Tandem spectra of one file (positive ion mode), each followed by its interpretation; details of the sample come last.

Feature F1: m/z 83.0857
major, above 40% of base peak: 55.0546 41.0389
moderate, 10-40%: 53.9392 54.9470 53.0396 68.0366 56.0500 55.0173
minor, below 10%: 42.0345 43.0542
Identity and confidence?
Composition C6H11+; not identified further.
Peak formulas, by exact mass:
- 41.0389: C3H5+ loss of C3H6
- 43.0542: C3H7+ loss of C3H4
- 53.0396: C4H5+ loss of C2H6
- 55.0546: C4H7+ loss of C2H4

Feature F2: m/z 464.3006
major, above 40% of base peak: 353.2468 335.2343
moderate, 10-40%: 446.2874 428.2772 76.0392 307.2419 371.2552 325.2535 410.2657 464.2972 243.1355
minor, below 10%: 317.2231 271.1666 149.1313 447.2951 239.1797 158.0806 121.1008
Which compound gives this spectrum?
Ion C26H42NO6+, likely [M+H]+ of C26H41NO6; structure open.
Chance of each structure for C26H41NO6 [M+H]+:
- CC(CCC(=O)NCC(=O)O)C1CCC2C3C(O)CC4CC(O)CCC4(C)C3CC(=O)C12C (in silico) 0.19
- CC(CCC(=O)NCC(=O)O)C1CCC2C3CCC4CC(O)CCC4(C)C3C(=O)C(O)C12C (in silico) 0.03
- something else 0.78
Peak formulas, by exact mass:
- 76.0392: C2H6NO2+
- 121.1008: C9H13+
- 149.1313: C11H17+
- 158.0806: C7H12NO3+
- 239.1797: C18H23+
- 243.1355: C16H19O2+
- 271.1666: C18H23O2+ loss of C8H19NO4
- 307.2419: C23H31+ loss of C3H11NO6
- 325.2535: C23H33O+ loss of C3H9NO5
- 335.2343: C24H31O+ loss of C2H11NO5
- 353.2468: C24H33O2+ loss of C2H9NO4
- 371.2552: C24H35O3+ loss of C2H7NO3
- 428.2772: C26H38NO4+ loss of 2 H2O
- 446.2874: C26H40NO5+ loss of H2O
- 464.2972: precursor

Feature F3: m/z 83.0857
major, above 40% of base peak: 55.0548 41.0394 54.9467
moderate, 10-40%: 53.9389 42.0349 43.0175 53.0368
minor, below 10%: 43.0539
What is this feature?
Composition C6H11+; not identified further.
Peak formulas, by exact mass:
- 41.0394: C3H5+ loss of C3H6
- 43.0539: C3H7+ loss of C3H4
- 55.0548: C4H7+ loss of C2H4

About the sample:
Sample origin: Homo sapiens
MS platform: 6545 Q-TOF LC/MS
Study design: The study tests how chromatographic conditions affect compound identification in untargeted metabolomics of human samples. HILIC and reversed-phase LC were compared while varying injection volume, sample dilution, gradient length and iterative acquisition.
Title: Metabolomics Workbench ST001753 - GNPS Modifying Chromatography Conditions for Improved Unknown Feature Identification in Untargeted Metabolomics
Keywords: GNPS
Accession: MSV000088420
